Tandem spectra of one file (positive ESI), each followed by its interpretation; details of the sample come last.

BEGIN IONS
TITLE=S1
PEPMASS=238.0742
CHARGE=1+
196.064 100 C6H14NO4S+ (C2H2O lost)
136.043 45 C4H10NO2S+
103.039 42 C4H7O3+
98.060 28 C5H8NO+
117.055 22 C5H9O3+
168.069 22 C5H14NO3S+ (C3H2O2 lost)
56.050 19 C3H6N+
73.029 15 C3H5O2+
89.060 12 C4H9O2+
178.053 12 C6H12NO3S+ (C2H4O2 lost)
197.067 7
206.048 6 C7H12NO4S+ (CH4O lost)
121.050 5 C4H9O4+
133.086 4 C6H13O3+
121.032 4
59.050 4
86.061 3
71.050 3
110.027 3
134.027 2
215.047 2
87.045 2
198.057 2
92.017 2
113.060 2
99.064 2
128.107 2
164.037 2
137.046 1
147.065 1
159.064 1
75.045 1
118.058 1
101.060 1
150.089 1
169.072 1
END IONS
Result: Ion C8H16NO5S+, likely [M+H]+ of C8H15NO5S; structure open. Class: Carboxylic acids and derivatives. Estimated probability 0.98. RT 49 s.
Candidates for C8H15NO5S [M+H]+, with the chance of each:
  0.13 methyl (2S)-2-acetamido-4-methylsulfonylbutanoate, COC(=O)C(CCS(C)(=O)=O)NC(C)=O (in silico)
  0.87 other

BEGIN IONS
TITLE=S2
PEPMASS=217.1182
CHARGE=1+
128.107 100 C7H14NO+ (C2H3NO3 lost)
86.097 72 C5H12N+
175.107 46 C7H15N2O3+ (C2H2O lost)
158.060 38
72.045 35 C3H6NO+
116.071 34 C5H10NO2+
73.029 25 C3H5O2+
217.118 22 C9H17N2O4+ precursor
113.060 16 C6H9O2+
174.076 12 C7H12NO4+ (C2H5N lost)
114.091 10 C6H12NO+
60.045 10 C2H6NO+
69.071 9 C5H9+
156.065 9 C7H10NO3+ (C2H7NO lost)
110.097 8 C7H12N+
129.110 7
132.066 7 C5H10NO3+ (C4H7NO lost)
158.117 6 C8H16NO2+ (CHNO2 lost)
128.071 5 C6H10NO2+ (C3H7NO2 lost)
200.091 5 C9H14NO4+ (NH3 lost)
104.071 5 C4H10NO2+
86.061 5 C4H8NO+
87.045 5 C4H7O2+
146.060 4 C9H8NO+ (H9NO3 lost)
57.071 4
159.063 4
112.076 4
70.066 4
174.112 4
200.127 4
85.065 3
71.050 3
176.111 3
202.071 3
114.055 3
95.050 3
END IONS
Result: Ion C9H17N2O4+, likely [M+H]+ of C9H16N2O4; structure open. Estimated probability 0.92. RT 49 s.
Candidates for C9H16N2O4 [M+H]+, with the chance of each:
  0.16 2,5-Bis(acetylamino)pentanoic acid, CC(=O)NCCCC(NC(C)=O)C(=O)O
  0.13 2-(5-acetamidopentylamino)-2-oxoacetic acid, CC(=O)NCCCCCNC(=O)C(=O)O (in silico)
  0.71 other

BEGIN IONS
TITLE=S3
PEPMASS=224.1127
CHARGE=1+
73.029 100 C3H5O2+
103.039 27 C4H7O3+
121.050 17 C4H9O4+
117.055 7 C5H9O3+
105.037 7
100.076 6
87.045 6 C4H7O2+
121.032 5
155.975 5
89.060 5 C4H9O2+
200.972 5
156.983 4
153.066 4
74.032 3
177.956 3
136.075 3
151.096 3
222.148 3
113.060 3
113.964 3
135.065 2
131.070 2
99.044 2
208.097 2
158.081 2
59.050 2
103.076 2
182.082 1
139.073 1
75.045 1
159.946 1
94.066 1
182.962 1
133.086 1
207.035 1
56.050 1
END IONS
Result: Ion C8H18NO6+, likely [M+NH4]+ of C8H14O6; structure open. Estimated probability 0.94. RT 49 s.

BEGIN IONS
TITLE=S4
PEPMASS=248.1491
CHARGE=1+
128.107 100 C7H14NO+
86.097 24 C5H12N+
72.045 17 C3H6NO+
146.117 17 C7H16NO2+
129.111 8
143.070 4 C7H11O3+
128.071 4
60.045 3
200.055 2
69.071 2
73.029 2
113.060 1
147.121 1
87.044 1
87.100 1
208.101 1
104.107 1
154.050 1
END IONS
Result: Ion C11H22NO5+, likely [M+H]+ of C11H21NO5; structure open. Class: Carboxylic acids and derivatives. Estimated probability 0.94. RT 49 s.

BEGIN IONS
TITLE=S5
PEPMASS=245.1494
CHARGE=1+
112.076 100 C6H10NO+
203.139 22 C9H19N2O3+ (C2H2O lost)
70.066 20 C4H8N+
157.097 19 C7H13N2O2+ (C4H8O2 lost)
99.044 17 C5H7O2+
126.091 9 C7H12NO+
155.106 7 C9H15O2+ (C2H6N2O2 lost)
199.107 7 C9H15N2O3+ (C2H6O lost)
113.079 6
186.112 6 C9H16NO3+ (C2H5NO lost)
100.076 5 C5H10NO+
115.087 4 C5H11N2O+
84.081 4 C5H10N+
144.102 4
114.091 3
73.029 3
86.097 3
129.102 3
171.112 3
113.060 3
185.129 3
165.088 3
155.031 3
172.097 2
204.142 2
128.107 2
158.081 2
204.087 2
245.149 2 C11H21N2O4+ precursor
146.117 2
98.060 2
151.073 2
181.097 2
104.071 2
130.086 2
218.047 2
END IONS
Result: Ion C11H21N2O4+, likely [M+H]+ of C11H20N2O4; structure open. Class: Carboxylic acids and derivatives. Estimated probability 0.91. RT 49 s.
Candidates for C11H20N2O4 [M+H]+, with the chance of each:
  0.13 CCOC(=O)C(CCCNC(C)=O)NC(C)=O (in silico)
  0.07 CCCC(=O)NCCCC(NC(C)=O)C(=O)O
  0.03 CCCC(=O)NC(CCCNC(C)=O)C(=O)O (in silico)
  0.77 other

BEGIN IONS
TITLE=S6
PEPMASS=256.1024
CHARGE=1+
117.055 100 C5H9O3+
73.029 99 C3H5O2+
87.045 33 C4H7O2+
89.060 26 C4H9O2+
136.060 25
103.039 20 C4H7O3+
91.039 20 C3H7O3+
133.086 16 C6H13O3+
118.058 16
121.032 11
59.050 10 C3H7O+
151.096 10 C6H15O4+
232.928 9
86.060 7
84.960 7
135.065 6 C5H11O4+
239.148 6
154.086 6
59.888 6
176.059 5
128.107 5
186.923 5
72.081 5
99.044 5 C5H7O2+
158.049 4
75.045 4 C3H7O2+
199.042 4
101.060 4 C5H9O2+
195.113 4
116.071 4
194.081 4
238.108 4
196.063 4
214.917 4
113.964 3
187.028 3
END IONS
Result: The ion is C8H18NO8+. Estimated probability 0.96. RT 51 s.

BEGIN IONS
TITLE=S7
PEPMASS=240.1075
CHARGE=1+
103.039 100 C4H7O3+
73.029 24 C3H5O2+
121.050 14 C4H9O4+
168.069 11
121.032 9
170.081 8
130.086 7
196.064 7
89.060 6 C4H9O2+
104.043 5
136.043 4
84.045 3
70.066 3
87.045 3
139.042 3
147.065 3
197.066 2
181.097 2
98.060 2
56.050 2
133.086 2
71.050 2
183.047 2
153.091 2
128.107 2
117.055 2
158.081 2
155.031 1
198.077 1
169.072 1
209.092 1
91.039 1
238.105 1
END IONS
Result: Ion C8H18NO7+, likely [M+NH4]+ of C8H14O7; structure open. Estimated probability 0.93. RT 53 s.
Candidates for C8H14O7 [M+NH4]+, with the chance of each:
  0.26 acetyloxymethoxymethoxymethoxymethyl acetate, CC(=O)OCOCOCOCOC(C)=O
  0.03 O=C(CCO)OCOCOC(=O)CCO (in silico)
  0.03 O=CC(OCCO)OC(C=O)OCCO
  0.68 other

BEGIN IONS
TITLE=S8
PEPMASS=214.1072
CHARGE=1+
130.086 100 C6H12NO2+ (C4H4O2 lost)
74.024 35 C2H4NO2+
172.097 22 C8H14NO3+ (C2H2O lost)
85.029 12 C4H5O2+
142.086 8 C7H12NO2+ (C3H4O2 lost)
131.090 7
214.108 6 C10H16NO4+ precursor
154.086 4 C8H12NO2+ (C2H4O2 lost)
168.102 4 C9H14NO2+ (CH2O2 lost)
141.000 4
170.081 3
196.096 3
58.066 3
102.055 2
86.097 2
158.027 2
84.081 2
113.060 2
173.100 2
69.071 2
102.092 2
57.071 2
101.035 1
85.065 1
170.117 1
73.029 1
95.049 1
153.091 1
87.045 1
156.065 1
112.076 1
169.097 1
130.050 1
END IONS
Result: Ion C10H16NO4+, likely [M+H]+ of C10H15NO4; structure open. Estimated probability 0.95. RT 69 s.

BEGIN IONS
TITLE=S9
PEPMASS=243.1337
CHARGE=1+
172.097 100 C8H14NO3+ (C3H5NO lost)
99.044 48 C5H7O2+
155.106 26 C9H15O2+ (C2H4N2O2 lost)
86.097 10 C5H12N+
173.100 8
225.126 8
130.086 8 C6H12NO2+
201.123 6 C9H17N2O3+ (C2H2O lost)
113.060 6 C6H9O2+
84.081 5 C5H10N+
153.091 5 C9H13O2+ (C2H6N2O2 lost)
170.081 4 C8H12NO3+ (C3H7NO lost)
214.107 3
207.101 3
69.071 2
73.029 2
200.091 2
100.048 2
151.075 2
142.086 1
94.066 1
166.086 1
131.049 1
156.111 1
84.960 1
243.134 1 C11H19N2O4+ precursor
111.081 1
156.101 1
130.050 1
70.066 1
154.086 1
END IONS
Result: The ion is C11H19N2O4+. Class: Carboxylic acids and derivatives. Estimated probability 0.99. RT 71 s.

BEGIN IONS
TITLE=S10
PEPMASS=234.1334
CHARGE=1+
172.096 100 C8H14NO3+ (C2H6O2 lost)
104.071 42 C4H10NO2+
83.086 29 C6H11+
155.106 18 C9H15O2+ (CH5NO3 lost)
171.101 11 C9H15O3+ (CH5NO2 lost)
86.061 11 C4H8NO+
116.034 10 C4H6NO3+
173.100 10
86.097 9 C5H12N+
90.019 8 C2H4NO3+
128.107 6 C7H14NO+
55.055 5 C4H7+
216.123 5 C10H18NO4+ (H2O lost)
73.029 5 C3H5O2+
188.128 5 C9H18NO3+ (CH2O2 lost)
99.044 5 C5H7O2+
146.117 4 C7H16NO2+ (C3H4O3 lost)
202.107 4 C9H16NO4+ (CH4O lost)
72.045 4 C3H6NO+
234.132 4 C10H20NO5+ precursor
130.050 4
113.060 4
57.071 4
114.092 3
85.065 3
184.097 3
100.076 3
144.102 3
144.066 3
115.039 2
198.112 2
69.071 2
120.081 2
88.040 2
84.089 2
72.081 2
END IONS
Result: Ion C10H20NO5+, likely [M+H]+ of C10H19NO5; structure open. Class: Carboxylic acids and derivatives. Estimated probability 0.94. RT 75 s.

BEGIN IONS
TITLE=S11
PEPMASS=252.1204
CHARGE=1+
252.120 100 C11H19NNaO4+ precursor
172.097 30 C8H14NO3+ (C3H5NaO lost)
73.029 4 C3H5O2+
83.086 3 C6H11+
173.100 3
120.081 3 C8H10N+
192.101 2
86.097 2 C5H12N+
170.081 2 C8H12NO3+ (C3H7NaO lost)
224.081 2
206.070 2
192.063 2 C8H11NNaO3+ (C3H8O lost)
97.065 2 C6H9O+
104.034 2 C3H6NO3+
87.044 2 C4H7O2+
69.070 2 C5H9+
57.071 2 C4H9+
162.091 2 C10H12NO+ (CH7NaO3 lost)
62.061 1 C2H8NO+
84.960 1
95.086 1 C7H11+
111.080 1 C7H11O+
198.076 1
234.132 1
113.060 1 C6H9O2+
107.086 1 C8H11+
99.044 1 C5H7O2+
119.086 1 C9H11+
85.065 1
133.101 1
233.153 1
115.075 1
121.029 1
121.065 1
135.080 1
55.055 1
END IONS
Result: The ion is C11H19NNaO4+. This ion alone may not settle the call. Estimated probability 0.98. RT 82 s.

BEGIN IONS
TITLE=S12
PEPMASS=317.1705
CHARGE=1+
172.097 100 C8H14NO3+
104.071 40 C4H10NO2+
146.081 28 C6H12NO3+
60.045 26 C2H6NO+
255.134 25 C12H19N2O4+ (C2H6O2 lost)
87.045 13 C4H7O2+
84.045 11 C4H6NO+
173.100 9
218.106 9
290.091 5
73.029 4 C3H5O2+
214.108 4 C10H16NO4+
170.081 4
256.138 3
86.097 3
236.116 3
202.075 3
164.093 2
246.102 2
158.026 2
174.080 2
196.096 2
128.107 2
99.044 2
220.086 2
192.090 2
147.084 2
272.080 2
158.081 2
181.990 2
83.976 2
299.159 1
105.074 1
176.037 1
186.021 1
86.060 1
END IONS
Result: Tentative composition C14H25N2O6+. Estimated probability 0.83. RT 88 s.

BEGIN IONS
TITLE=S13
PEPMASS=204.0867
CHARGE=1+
158.081 100 C7H12NO3+ (CH2O2 lost)
98.060 40 C5H8NO+
136.062 17 C4H10NO4+ (C4H4O lost)
85.029 12 C4H5O2+
118.086 11 C5H12NO2+ (C3H2O3 lost)
159.085 8
69.071 8 C5H9+
100.076 7 C5H10NO+
90.019 6 C2H4NO3+
102.055 6 C4H8NO2+
187.096 6
123.080 4
148.062 3
70.066 3
169.086 3
136.075 3
57.071 3
141.091 2
151.075 2
130.086 2
99.064 2
140.070 2
73.029 2
55.055 2
104.034 2
116.071 1
119.090 1
58.066 1
86.032 1
160.087 1
END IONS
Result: Ion C8H14NO5+, likely [M+H]+ of C8H13NO5; structure open. Class: Carboxylic acids and derivatives. Estimated probability 0.94. RT 90 s.

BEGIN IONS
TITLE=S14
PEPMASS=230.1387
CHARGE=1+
171.101 100 C9H15O3+ (C2H5NO lost)
146.117 87 C7H16NO2+ (C4H4O2 lost)
128.107 58 C7H14NO+
141.091 29 C8H13O2+ (C3H7NO2 lost)
86.097 24 C5H12N+
170.117 23 C9H16NO2+ (C2H4O2 lost)
72.045 13 C3H6NO+
115.039 11 C5H7O3+
194.081 9
172.097 9 C8H14NO3+ (C3H6O lost)
113.060 8 C6H9O2+
152.107 8 C9H14NO+ (C2H6O3 lost)
188.091 7 C8H14NO4+ (C3H6 lost)
73.029 6 C3H5O2+
184.097 6 C9H14NO3+ (C2H6O lost)
147.121 6
85.065 6 C5H9O+
57.071 6 C4H9+
212.092 5
188.128 5 C9H18NO3+ (C2H2O lost)
100.040 4 C4H6NO2+
103.039 4 C4H7O3+
158.081 4 C7H12NO3+ (C4H8O lost)
170.081 4 C8H12NO3+ (C3H8O lost)
129.111 4
166.086 3
69.071 3
230.138 3 C11H20NO4+ precursor
60.045 3
212.128 3
214.107 3
146.060 3
160.076 3
86.060 3
153.091 3
169.085 2
END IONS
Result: Ion C11H20NO4+, likely [M+H]+ of C11H19NO4; structure open. Estimated probability 0.93. RT 92 s.

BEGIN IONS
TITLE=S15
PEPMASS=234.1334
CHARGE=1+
188.128 100 C9H18NO3+ (CH2O2 lost)
171.101 35 C9H15O3+ (CH5NO2 lost)
120.066 21 C4H10NO3+
86.097 21 C5H12N+
189.131 10
172.097 9 C8H14NO3+ (C2H6O2 lost)
115.039 6 C5H7O3+
98.097 6 C6H12N+
102.055 6 C4H8NO2+
73.029 5 C3H5O2+
128.107 4 C7H14NO+
170.117 4
75.045 3
69.071 3
172.107 3
83.086 3
113.060 3
144.101 3
104.071 3
72.045 3
132.102 2
234.133 2 C10H20NO5+ precursor
216.123 2
132.065 2
87.100 2
130.050 1
160.134 1
116.107 1
129.091 1
131.070 1
END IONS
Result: Ion C10H20NO5+, likely [M+H]+ of C10H19NO5; structure open. Class: Carboxylic acids and derivatives. Estimated probability 0.98. RT 97 s.
Candidates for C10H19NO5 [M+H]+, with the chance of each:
  0.12 CCC(C)C(NC(=O)COCCO)C(=O)O (in silico)
  0.88 other

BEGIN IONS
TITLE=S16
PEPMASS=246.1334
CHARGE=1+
128.107 100 C7H14NO+
172.097 77 C8H14NO3+ (C3H6O2 lost)
86.097 36 C5H12N+
118.086 19 C5H12NO2+
156.102 12 C8H14NO2+ (C3H6O3 lost)
154.086 10 C8H12NO2+ (C3H8O3 lost)
132.102 8 C6H14NO2+
129.110 7
173.100 7
72.081 7 C4H10N+
72.045 5 C3H6NO+
104.071 5 C4H10NO2+
90.055 5 C3H8NO2+
184.097 4
202.107 3
230.138 3
69.071 3
211.096 3
99.044 3
228.122 2
229.106 2
73.029 2
113.060 2
175.107 2
165.091 2
102.019 2
70.066 2
246.133 2 C11H20NO5+ precursor
167.106 2
99.081 2
57.071 2
86.061 2
141.091 2
87.100 2
75.045 2
60.045 2
END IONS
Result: Ion C11H20NO5+, likely [M+H]+ of C11H19NO5; structure open. Class: Carboxylic acids and derivatives. Estimated probability 0.96. RT 97 s.

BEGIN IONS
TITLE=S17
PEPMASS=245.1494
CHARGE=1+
128.107 100 C7H14NO+
86.097 69 C5H12N+
172.097 51 C8H14NO3+ (C3H7NO lost)
132.102 15 C6H14NO2+
156.102 12 C8H14NO2+ (C3H7NO2 lost)
70.066 11 C4H8N+
72.081 7 C4H10N+
129.110 7
99.045 6 C5H7O2+
154.086 6 C8H12NO2+ (C3H9NO2 lost)
90.055 5 C3H8NO2+
113.060 5 C6H9O2+
167.106 4 C10H15O2+ (CH6N2O2 lost)
87.100 4
155.106 3
198.112 3
115.039 3
72.045 3
141.091 3
226.106 3
200.092 3
69.071 3
127.039 3
173.100 3
183.101 2
57.071 2
175.108 2
158.081 2
114.055 2
228.122 1
83.086 1
211.098 1
165.091 1
225.123 1
87.045 1
85.065 1
END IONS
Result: Ion C11H21N2O4+, likely [M+H]+ of C11H20N2O4; structure open. Class: Carboxylic acids and derivatives. Estimated probability 0.92. RT 101 s.

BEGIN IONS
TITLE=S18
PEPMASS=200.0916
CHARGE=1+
158.081 100 C7H12NO3+ (C2H2O lost)
200.091 16 C9H14NO4+ precursor
73.029 10 C3H5O2+
102.019 10 C3H4NO3+ (C6H10O lost)
111.081 8 C7H11O+ (C2H3NO3 lost)
159.084 7
71.050 6 C4H7O+
57.071 5 C4H9+
69.071 5 C5H9+
90.019 4 C2H4NO3+
115.075 3
182.081 3
128.107 2
128.951 2
75.045 2
83.086 2
93.070 2
118.050 2
85.065 2
140.070 1
112.076 1
140.034 1
85.029 1
156.102 1
118.086 1
116.034 1
102.055 1
126.018 1
86.097 1
END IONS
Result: The ion is C9H14NO4+. Estimated probability 0.99. RT 107 s.

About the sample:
The study covers: Alternaria sp. CIGOM4, Penicillium echinulatum CONTIG4, Biatriospora sp. CIGOM2, Penicillium sp. CIGOM10
Acquired on: Q Exactive Plus
Material: fungal solid rice culture extract
Extract: methanol-chloroform 1:1, defatted with hexane
Study: SELECTED DEEP SEA SEDIMENT FUNGI CIGOM 20211012
